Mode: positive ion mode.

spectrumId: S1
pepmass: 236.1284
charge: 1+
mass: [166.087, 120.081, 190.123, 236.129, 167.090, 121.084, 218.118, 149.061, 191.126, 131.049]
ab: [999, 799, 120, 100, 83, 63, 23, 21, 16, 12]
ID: Tentative composition C13H18NO3+. Likely class: Carboxylic acids and derivatives. (p = 0.81). Observed at 219 s.
Peaks: 236.129 = C13H18NO3+ precursor | 190.123 = C12H16NO+ (CH2O2 lost) | 166.087 = C9H12NO2+ (C4H6O lost) | 120.081 = C8H10N+
Candidates for C13H17NO3 [M+H]+, with the chance of each: 2-(2-methylpropanoylamino)-3-phenylpropanoic acid, CC(C)C(=O)NC(Cc1ccccc1)C(=O)O: 0.29 | Phe-C4:0, CCCC(=O)NC(Cc1ccccc1)C(=O)O: 0.16 | none of these: 0.55

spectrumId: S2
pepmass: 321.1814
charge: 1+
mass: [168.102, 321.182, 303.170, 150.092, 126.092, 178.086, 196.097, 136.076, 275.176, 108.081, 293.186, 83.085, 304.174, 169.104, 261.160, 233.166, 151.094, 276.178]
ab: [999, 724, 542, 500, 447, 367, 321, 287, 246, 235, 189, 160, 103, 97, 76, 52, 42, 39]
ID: The ion is C17H25N2O4+. (p = 1.00). Observed at 219 s.
Peaks: 321.182 = C17H25N2O4+ precursor | 303.170 = C17H23N2O3+ (H2O lost) | 293.186 = C16H25N2O3+ (CO lost) | 261.160 = C15H21N2O2+ (C2H4O2 lost) | 233.166 = C14H21N2O+ (C3H4O3 lost) | 196.097 = C10H14NO3+ | 178.086 = C10H12NO2+ | 168.102 = C9H14NO2+ | 150.092 = C9H12NO+ | 136.076 = C8H10NO+ | 126.092 = C7H12NO+ | 108.081 = C7H10N+ | 83.085 = C6H11+

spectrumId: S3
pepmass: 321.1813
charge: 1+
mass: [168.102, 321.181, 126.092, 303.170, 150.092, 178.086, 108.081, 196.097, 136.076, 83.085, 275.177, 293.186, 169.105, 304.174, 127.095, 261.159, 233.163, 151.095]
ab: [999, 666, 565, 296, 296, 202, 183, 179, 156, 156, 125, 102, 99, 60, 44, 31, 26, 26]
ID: The ion is C17H25N2O4+. (p = 1.00). Observed at 221 s.
Peaks: 321.181 = C17H25N2O4+ precursor | 303.170 = C17H23N2O3+ (H2O lost) | 293.186 = C16H25N2O3+ (CO lost) | 196.097 = C10H14NO3+ | 178.086 = C10H12NO2+ | 168.102 = C9H14NO2+ | 150.092 = C9H12NO+ | 136.076 = C8H10NO+ | 126.092 = C7H12NO+ | 108.081 = C7H10N+ | 83.085 = C6H11+

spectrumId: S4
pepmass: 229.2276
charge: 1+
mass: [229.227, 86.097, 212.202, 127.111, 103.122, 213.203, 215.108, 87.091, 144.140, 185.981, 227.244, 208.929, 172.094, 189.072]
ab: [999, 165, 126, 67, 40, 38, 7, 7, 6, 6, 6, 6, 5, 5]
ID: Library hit: C(CCCN)CNC(=O)CCCCCCC; C13H28N2O; [M+H]+. No standard was run, so an isomer is possible. Observed at 222 s.
Peaks: 229.227 = C13H29N2O+ precursor | 212.202 = C13H26NO+ (NH3 lost) | 127.111 = C8H15O+ (piece *C(=O)CCCCCCC) | 86.097 = C5H12N+ (piece *CCCCCN)

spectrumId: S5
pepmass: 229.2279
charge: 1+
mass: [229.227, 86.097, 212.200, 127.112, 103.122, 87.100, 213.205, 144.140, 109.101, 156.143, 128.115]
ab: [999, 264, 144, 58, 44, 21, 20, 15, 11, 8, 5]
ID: C13H28N2O, [M+H]+, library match (level 2). SMILES CCCCCCCC(=O)NCCCCCN. Observed at 224 s.
Peaks: 229.227 = C13H29N2O+ precursor | 212.200 = C13H26NO+ (NH3 lost) | 127.112 = C8H15O+ (piece *C(=O)CCCCCCC) | 109.101 = C8H13+ | 86.097 = C5H12N+ (piece *CCCCCN)

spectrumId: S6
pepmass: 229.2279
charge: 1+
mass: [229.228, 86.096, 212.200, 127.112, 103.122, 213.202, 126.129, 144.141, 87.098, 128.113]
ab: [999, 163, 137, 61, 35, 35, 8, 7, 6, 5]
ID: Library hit: CCCCCCCC(=O)NCCCCCN; C13H28N2O; [M+H]+. Stereochemistry is not determined. Observed at 224 s.
Peaks: 229.228 = C13H29N2O+ precursor | 212.200 = C13H26NO+ (NH3 lost) | 127.112 = C8H15O+ (piece *C(=O)CCCCCCC) | 103.122 = C5H15N2+ (piece *NCCCCCN) | 86.096 = C5H12N+ (piece *CCCCCN)

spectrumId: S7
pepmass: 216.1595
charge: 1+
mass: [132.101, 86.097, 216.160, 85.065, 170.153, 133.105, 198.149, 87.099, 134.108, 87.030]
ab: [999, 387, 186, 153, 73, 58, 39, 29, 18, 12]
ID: C11H22NO3+; most likely C11H21NO3 as [M+H]+. No structure assigned. Likely class: Carboxylic acids and derivatives. (p = 1.00). Observed at 231 s.
Peaks: 216.160 = C11H22NO3+ precursor | 132.101 = C6H14NO2+ (C5H8O lost) | 86.097 = C5H12N+ | 85.065 = C5H9O+
Candidates for C11H21NO3 [M+H]+, with the chance of each: 4-methyl-2-(3-methylbutanoylamino)pentanoic acid, CC(C)CC(=O)NC(CC(C)C)C(=O)O (in silico): 0.05 | 4-methyl-2-(2-methylbutanoylamino)pentanoic acid, CCC(C)C(=O)NC(CC(C)C)C(=O)O: 0.05 | none of these: 0.90

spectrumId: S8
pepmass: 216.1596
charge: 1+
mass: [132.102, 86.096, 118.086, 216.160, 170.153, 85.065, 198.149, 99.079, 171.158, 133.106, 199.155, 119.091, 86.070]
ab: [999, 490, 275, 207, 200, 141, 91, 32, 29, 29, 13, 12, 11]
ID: C11H22NO3+; most likely C11H21NO3 as [M+H]+. No structure assigned. Likely class: Carboxylic acids and derivatives. (p = 1.00). Observed at 236 s.
Peaks: 216.160 = C11H22NO3+ precursor | 198.149 = C11H20NO2+ (H2O lost) | 132.102 = C6H14NO2+ (C5H8O lost) | 118.086 = C5H12NO2+ (C6H10O lost) | 86.096 = C5H12N+ | 85.065 = C5H9O+

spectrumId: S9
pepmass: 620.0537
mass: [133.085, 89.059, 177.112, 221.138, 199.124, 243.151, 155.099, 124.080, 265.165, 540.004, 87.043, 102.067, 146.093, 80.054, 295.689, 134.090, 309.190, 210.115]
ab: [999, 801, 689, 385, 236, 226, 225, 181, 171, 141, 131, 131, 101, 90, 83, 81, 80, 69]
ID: No confident match or formula. Observed at 246 s.

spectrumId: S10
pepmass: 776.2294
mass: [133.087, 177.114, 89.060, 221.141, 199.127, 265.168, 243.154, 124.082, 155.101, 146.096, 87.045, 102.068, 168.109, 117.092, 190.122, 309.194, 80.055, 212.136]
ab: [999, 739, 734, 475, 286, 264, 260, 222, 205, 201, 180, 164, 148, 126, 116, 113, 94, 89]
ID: Unknown. Observed at 266 s.

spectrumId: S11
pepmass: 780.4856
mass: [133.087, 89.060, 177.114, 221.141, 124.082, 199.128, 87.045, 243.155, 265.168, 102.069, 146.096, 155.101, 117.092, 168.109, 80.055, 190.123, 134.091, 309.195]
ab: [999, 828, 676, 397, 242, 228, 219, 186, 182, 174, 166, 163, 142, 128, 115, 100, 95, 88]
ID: No confident match or formula. Observed at 266 s.

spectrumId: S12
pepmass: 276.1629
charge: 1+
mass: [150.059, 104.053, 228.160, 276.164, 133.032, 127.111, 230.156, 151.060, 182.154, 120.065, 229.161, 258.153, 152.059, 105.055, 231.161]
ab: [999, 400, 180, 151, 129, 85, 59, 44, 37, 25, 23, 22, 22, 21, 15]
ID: Neutral formula C13H25NO3S ([M+H]+); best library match Met-C8:0, SMILES CCCCCCCC(=O)NC(CCSC)C(=O)O. Observed at 284 s.
Peaks: 276.164 = C13H26NO3S+ precursor | 228.160 = C12H22NO3+ (CH4S lost) | 182.154 = C11H20NO+ (C2H6O2S lost) | 150.059 = C5H12NO2S+ (piece *NC(CCSC)C(=O)O) | 133.032 = C5H9O2S+ (piece *C(CCSC)C(=O)O) | 127.111 = C8H15O+ (piece *C(=O)CCCCCCC) | 104.053 = C4H10NS+

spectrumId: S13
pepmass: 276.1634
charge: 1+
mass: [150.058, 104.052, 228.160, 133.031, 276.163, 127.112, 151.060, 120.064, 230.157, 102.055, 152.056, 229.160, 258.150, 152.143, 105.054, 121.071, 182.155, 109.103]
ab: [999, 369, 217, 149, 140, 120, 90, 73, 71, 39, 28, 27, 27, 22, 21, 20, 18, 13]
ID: [M+H]+ of Met-C8:0 (C13H25NO3S); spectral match. CCCCCCCC(=O)NC(CCSC)C(=O)O. Observed at 285 s.
Peaks: 276.163 = C13H26NO3S+ precursor | 230.157 = C12H24NOS+ (CH2O2 lost) | 228.160 = C12H22NO3+ (CH4S lost) | 182.155 = C11H20NO+ (C2H6O2S lost) | 152.143 = C10H18N+ | 150.058 = C5H12NO2S+ (piece *NC(CCSC)C(=O)O) | 133.031 = C5H9O2S+ (piece *C(CCSC)C(=O)O) | 127.112 = C8H15O+ (piece *C(=O)CCCCCCC) | 104.052 = C4H10NS+ | 102.055 = C4H8NO2+

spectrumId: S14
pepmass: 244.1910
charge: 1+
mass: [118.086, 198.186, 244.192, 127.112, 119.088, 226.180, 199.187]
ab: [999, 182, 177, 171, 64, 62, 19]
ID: The ion is C13H26NO3+. Likely class: Carboxylic acids and derivatives. (p = 1.00). Observed at 286 s.
Peaks: 244.192 = C13H26NO3+ precursor | 226.180 = C13H24NO2+ (H2O lost) | 198.186 = C12H24NO+ (CH2O2 lost) | 127.112 = C8H15O+ | 118.086 = C5H12NO2+

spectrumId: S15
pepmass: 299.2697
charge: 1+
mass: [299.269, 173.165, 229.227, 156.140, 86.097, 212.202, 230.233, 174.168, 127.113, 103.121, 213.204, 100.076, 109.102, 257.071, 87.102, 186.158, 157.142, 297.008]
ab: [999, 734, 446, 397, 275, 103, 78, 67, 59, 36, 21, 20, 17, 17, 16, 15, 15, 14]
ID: C17H35N2O2+; most likely C17H34N2O2 as [M+H]+. No structure assigned. Likely class: Fatty Acyls. (p = 0.96). Observed at 287 s.
Peaks: 299.269 = C17H35N2O2+ precursor | 229.227 = C13H29N2O+ (C4H6O lost) | 173.165 = C9H21N2O+ | 86.097 = C5H12N+
Candidates for C17H34N2O2 [M+H]+, with the chance of each: CCCCCCCC(=O)NCCCCCNC(=O)CCC (in silico): 0.18 | 6-methyl-N-[5-(2-methylpropanoylamino)pentyl]heptanamide, CC(C)CCCCC(=O)NCCCCCNC(=O)C(C)C: 0.05 | none of these: 0.77

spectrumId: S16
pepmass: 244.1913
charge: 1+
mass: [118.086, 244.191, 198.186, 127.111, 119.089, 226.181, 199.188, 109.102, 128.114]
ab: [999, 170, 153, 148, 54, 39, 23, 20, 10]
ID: The ion is C13H26NO3+. Likely class: Carboxylic acids and derivatives. (p = 1.00). Observed at 288 s.
Peaks: 244.191 = C13H26NO3+ precursor | 198.186 = C12H24NO+ (CH2O2 lost) | 127.111 = C8H15O+ | 118.086 = C5H12NO2+

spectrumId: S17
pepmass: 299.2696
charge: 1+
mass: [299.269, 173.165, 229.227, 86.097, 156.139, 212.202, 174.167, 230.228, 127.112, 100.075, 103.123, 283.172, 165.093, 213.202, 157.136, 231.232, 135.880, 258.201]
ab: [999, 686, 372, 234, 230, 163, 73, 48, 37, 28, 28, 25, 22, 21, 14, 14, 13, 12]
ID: C17H35N2O2+; most likely C17H34N2O2 as [M+H]+. No structure assigned. (p = 0.96). Observed at 288 s.
Peaks: 299.269 = C17H35N2O2+ precursor | 229.227 = C13H29N2O+ (C4H6O lost) | 173.165 = C9H21N2O+ | 156.139 = C9H18NO+ | 127.112 = C8H15O+ | 103.123 = C5H15N2+ | 86.097 = C5H12N+
Candidates for C17H34N2O2 [M+H]+, with the chance of each: CCCCCCCC(=O)NCCCCCNC(=O)CCC (in silico): 0.18 | 6-methyl-N-[5-(2-methylpropanoylamino)pentyl]heptanamide, CC(C)CCCCC(=O)NCCCCCNC(=O)C(C)C: 0.05 | none of these: 0.77

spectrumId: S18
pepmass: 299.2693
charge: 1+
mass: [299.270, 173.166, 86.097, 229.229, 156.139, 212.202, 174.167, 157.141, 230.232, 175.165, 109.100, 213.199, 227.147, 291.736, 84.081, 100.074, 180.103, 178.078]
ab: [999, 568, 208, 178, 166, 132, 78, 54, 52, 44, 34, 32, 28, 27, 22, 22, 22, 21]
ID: C17H35N2O2+; most likely C17H34N2O2 as [M+H]+. No structure assigned. (p = 0.93). Observed at 289 s.
Peaks: 299.270 = C17H35N2O2+ precursor | 173.166 = C9H21N2O+ | 156.139 = C9H18NO+ | 109.100 = C8H13+ | 86.097 = C5H12N+
Candidates for C17H34N2O2 [M+H]+, with the chance of each: CCCCCCCC(=O)NCCCCCNC(=O)CCC (in silico): 0.18 | 6-methyl-N-[5-(2-methylpropanoylamino)pentyl]heptanamide, CC(C)CCCCC(=O)NCCCCCNC(=O)C(C)C: 0.05 | none of these: 0.77

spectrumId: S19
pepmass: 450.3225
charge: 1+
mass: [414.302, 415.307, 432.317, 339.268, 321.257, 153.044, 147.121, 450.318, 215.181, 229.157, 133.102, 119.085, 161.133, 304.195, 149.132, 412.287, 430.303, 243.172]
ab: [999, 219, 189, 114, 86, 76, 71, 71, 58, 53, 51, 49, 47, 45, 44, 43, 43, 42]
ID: [M+H]+ of C26H43NO5: Glycoursodeoxycholic acid, CC(CCC(=O)NCC(=O)O)C1CCC2C3C(O)CC4CC(O)CCC4(C)C3CCC12C, or an isomer much like it. Likely class: Steroids and steroid derivatives. (p = 0.94). Observed at 297 s.
Peaks: 450.318 = C26H44NO5+ precursor | 414.302 = C26H40NO3+ (2 H2O lost) | 339.268 = C24H35O+ | 321.257 = C24H33+ | 161.133 = C12H17+ | 149.132 = C11H17+ | 133.102 = C10H13+ | 119.085 = C9H11+

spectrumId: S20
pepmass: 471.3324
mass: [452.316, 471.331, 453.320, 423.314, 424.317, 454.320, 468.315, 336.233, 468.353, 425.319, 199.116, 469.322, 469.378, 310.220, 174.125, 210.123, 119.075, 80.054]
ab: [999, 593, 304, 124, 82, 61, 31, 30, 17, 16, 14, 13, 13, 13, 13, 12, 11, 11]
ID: Unassigned. Observed at 298 s.

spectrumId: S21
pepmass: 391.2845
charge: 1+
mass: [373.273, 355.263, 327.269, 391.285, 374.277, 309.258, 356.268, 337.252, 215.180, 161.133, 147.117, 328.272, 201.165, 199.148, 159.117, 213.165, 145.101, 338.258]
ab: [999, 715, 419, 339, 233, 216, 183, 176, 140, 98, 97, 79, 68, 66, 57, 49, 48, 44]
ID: Formula C24H38O4, ion [M+H]+. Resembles 12-Ketolithocholic acid (CC(CCC(=O)O)C1CCC2C3CCC4CC(O)CCC4(C)C3CC(=O)C12C) but not peak for peak; possibly an isomer. (Lipids and lipid-like molecules > Steroids and steroid derivatives). Observed at 301 s.
Peaks: 391.285 = C24H39O4+ precursor | 373.273 = C24H37O3+ (H2O lost) | 355.263 = C24H35O2+ (2 H2O lost) | 337.252 = C24H33O+ (3 H2O lost) | 327.269 = C23H35O+ (CH2O2 + H2O lost) | 309.258 = C23H33+ (CH6O4 lost) | 215.180 = C16H23+ | 213.165 = C16H21+ | 201.165 = C15H21+ | 199.148 = C15H19+ | 161.133 = C12H17+ | 159.117 = C12H15+ | 147.117 = C11H15+ | 145.101 = C11H13+

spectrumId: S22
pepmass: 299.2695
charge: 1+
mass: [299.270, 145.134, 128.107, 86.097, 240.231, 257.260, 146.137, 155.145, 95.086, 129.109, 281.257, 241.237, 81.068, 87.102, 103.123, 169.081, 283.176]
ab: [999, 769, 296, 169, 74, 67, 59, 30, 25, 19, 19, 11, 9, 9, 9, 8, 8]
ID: C17H35N2O2+; most likely C17H34N2O2 as [M+H]+. No structure assigned. Likely class: Carboximidic acids and derivatives. (p = 0.98). Observed at 301 s.
Peaks: 299.270 = C17H35N2O2+ precursor | 257.260 = C15H33N2O+ (C2H2O lost) | 240.231 = C15H30NO+ (C2H5NO lost) | 145.134 = C7H17N2O+ | 128.107 = C7H14NO+ | 86.097 = C5H12N+
Candidates for C17H34N2O2 [M+H]+, with the chance of each: CCCCCCCCCC(=O)NCCCCCNC(C)=O (in silico): 0.22 | none of these: 0.78

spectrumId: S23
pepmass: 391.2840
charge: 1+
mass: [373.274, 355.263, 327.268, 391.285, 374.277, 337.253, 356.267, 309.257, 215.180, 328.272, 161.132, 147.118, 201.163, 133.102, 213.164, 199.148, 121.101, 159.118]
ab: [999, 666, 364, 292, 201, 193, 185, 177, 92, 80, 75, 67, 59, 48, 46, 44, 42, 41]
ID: The ion is C24H39O4+. Likely class: Steroids and steroid derivatives. (p = 1.00). Observed at 302 s.
Peaks: 391.285 = C24H39O4+ precursor | 373.274 = C24H37O3+ (H2O lost) | 355.263 = C24H35O2+ (2 H2O lost) | 337.253 = C24H33O+ (3 H2O lost) | 327.268 = C23H35O+ (CH2O2 + H2O lost) | 309.257 = C23H33+ (CH6O4 lost) | 215.180 = C16H23+ | 213.164 = C16H21+ | 201.163 = C15H21+ | 199.148 = C15H19+ | 161.132 = C12H17+ | 147.118 = C11H15+ | 133.102 = C10H13+ | 121.101 = C9H13+

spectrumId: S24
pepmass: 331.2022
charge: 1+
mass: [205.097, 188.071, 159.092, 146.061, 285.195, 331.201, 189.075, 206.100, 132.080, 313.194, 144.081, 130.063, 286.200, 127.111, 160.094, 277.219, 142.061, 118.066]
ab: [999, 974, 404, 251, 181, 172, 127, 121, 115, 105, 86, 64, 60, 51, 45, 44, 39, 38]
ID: C19H26N2O3, seen as [M+H]+. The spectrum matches Trp-C8:0, CCCCCCCC(=O)NC(Cc1c[nH]c2ccccc12)C(=O)O (MSI level 2). Observed at 304 s.
Peaks: 331.201 = C19H27N2O3+ precursor | 205.097 = C11H13N2O2+ (piece *NC(Cc1c[nH]c2ccccc12)C(=O)O) | 188.071 = C11H10NO2+ (piece *C(Cc1c[nH]c2ccccc12)C(=O)O) | 159.092 = C10H11N2+ tryptophan immonium | 146.061 = C9H8NO+ | 144.081 = C10H10N+ | 132.080 = C9H10N+ (piece *Cc1c[nH]c2ccccc12) | 127.111 = C8H15O+ (piece *C(=O)CCCCCCC) | 118.066 = C8H8N+ (piece *c1c[nH]c2ccccc12)

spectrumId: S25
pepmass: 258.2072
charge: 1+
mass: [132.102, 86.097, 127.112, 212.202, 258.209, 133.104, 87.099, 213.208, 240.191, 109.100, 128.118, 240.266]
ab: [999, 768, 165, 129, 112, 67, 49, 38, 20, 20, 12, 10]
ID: C14H28NO3+; most likely C14H27NO3 as [M+H]+. No structure assigned. Likely class: Carboxylic acids and derivatives. (p = 1.00). Observed at 304 s.
Peaks: 258.209 = C14H28NO3+ precursor | 212.202 = C13H26NO+ (CH2O2 lost) | 132.102 = C6H14NO2+ | 127.112 = C8H15O+ | 86.097 = C5H12N+
Candidates for C14H27NO3 [M+H]+, with the chance of each: Leu-C8:0, CCCCCCCC(=O)NC(CC(C)C)C(=O)O: 0.14 | 3-methyl-2-(octanoylamino)pentanoic acid, CCCCCCCC(=O)NC(C(=O)O)C(C)CC (in silico): 0.06 | none of these: 0.80

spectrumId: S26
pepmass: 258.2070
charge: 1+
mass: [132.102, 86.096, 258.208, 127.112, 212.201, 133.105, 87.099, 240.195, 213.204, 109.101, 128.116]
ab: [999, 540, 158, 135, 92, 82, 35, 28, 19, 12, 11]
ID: C14H28NO3+; most likely C14H27NO3 as [M+H]+. No structure assigned. Likely class: Carboxylic acids and derivatives. (p = 1.00). Observed at 305 s.
Peaks: 258.208 = C14H28NO3+ precursor | 212.201 = C13H26NO+ (CH2O2 lost) | 132.102 = C6H14NO2+ | 127.112 = C8H15O+ | 86.096 = C5H12N+
Candidates for C14H27NO3 [M+H]+, with the chance of each: Leu-C8:0, CCCCCCCC(=O)NC(CC(C)C)C(=O)O: 0.14 | 3-methyl-2-(octanoylamino)pentanoic acid, CCCCCCCC(=O)NC(C(=O)O)C(C)CC (in silico): 0.06 | none of these: 0.80

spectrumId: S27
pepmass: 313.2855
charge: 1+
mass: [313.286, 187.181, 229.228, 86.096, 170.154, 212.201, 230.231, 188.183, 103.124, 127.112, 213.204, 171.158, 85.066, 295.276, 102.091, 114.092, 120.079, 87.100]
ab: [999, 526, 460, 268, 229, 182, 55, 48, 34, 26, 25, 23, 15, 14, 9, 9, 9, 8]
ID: C18H37N2O2+; most likely C18H36N2O2 as [M+H]+. No structure assigned. Likely class: Fatty Acyls. (p = 0.99). Observed at 305 s.
Peaks: 313.286 = C18H37N2O2+ precursor | 229.228 = C13H29N2O+ (C5H8O lost) | 212.201 = C13H26NO+ | 187.181 = C10H23N2O+ | 170.154 = C10H20NO+ | 127.112 = C8H15O+ | 103.124 = C5H15N2+ | 86.096 = C5H12N+
Candidates for C18H36N2O2 [M+H]+, with the chance of each: CCCCCCCC(=O)NCCCCCNC(=O)CCCC (in silico): 0.14 | CC(C)CCCCC(=O)NCCCCCNC(=O)CC(C)C (in silico): 0.06 | none of these: 0.80

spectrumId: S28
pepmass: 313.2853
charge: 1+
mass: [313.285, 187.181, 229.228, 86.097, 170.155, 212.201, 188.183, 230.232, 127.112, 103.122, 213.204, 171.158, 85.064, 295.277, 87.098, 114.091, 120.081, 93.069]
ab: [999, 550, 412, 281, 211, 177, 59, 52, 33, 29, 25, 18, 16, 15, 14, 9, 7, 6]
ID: C18H37N2O2+; most likely C18H36N2O2 as [M+H]+. No structure assigned. Likely class: Fatty Acyls. (p = 0.99). Observed at 306 s.
Peaks: 313.285 = C18H37N2O2+ precursor | 229.228 = C13H29N2O+ (C5H8O lost) | 212.201 = C13H26NO+ | 187.181 = C10H23N2O+ | 170.155 = C10H20NO+ | 127.112 = C8H15O+ | 86.097 = C5H12N+
Candidates for C18H36N2O2 [M+H]+, with the chance of each: CCCCCCCC(=O)NCCCCCNC(=O)CCCC (in silico): 0.14 | CC(C)CCCCC(=O)NCCCCCNC(=O)CC(C)C (in silico): 0.06 | none of these: 0.80

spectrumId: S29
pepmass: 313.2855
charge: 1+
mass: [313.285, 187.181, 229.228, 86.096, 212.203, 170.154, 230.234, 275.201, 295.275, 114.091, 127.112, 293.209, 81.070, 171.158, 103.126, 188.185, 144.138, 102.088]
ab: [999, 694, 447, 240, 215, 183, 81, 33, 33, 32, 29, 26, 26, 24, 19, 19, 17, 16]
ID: C18H37N2O2+; most likely C18H36N2O2 as [M+H]+. No structure assigned. Likely class: Fatty Acyls. (p = 0.97). Observed at 307 s.
Peaks: 313.285 = C18H37N2O2+ precursor | 295.275 = C18H35N2O+ (H2O lost) | 229.228 = C13H29N2O+ (C5H8O lost) | 187.181 = C10H23N2O+ | 170.154 = C10H20NO+ | 127.112 = C8H15O+ | 114.091 = C6H12NO+ | 86.096 = C5H12N+
Candidates for C18H36N2O2 [M+H]+, with the chance of each: CCCCCCCC(=O)NCCCCCNC(=O)CCCC (in silico): 0.14 | CC(C)CCCCC(=O)NCCCCCNC(=O)CC(C)C (in silico): 0.06 | none of these: 0.80

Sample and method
Sample origin: Homo sapiens
Acquired on: maXis impact HD
Extract: 90% ethanol-water
Method: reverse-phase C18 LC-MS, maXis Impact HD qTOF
Material: stool (fecal swab)
Study: American Gut Phase 1 - Metabolomics
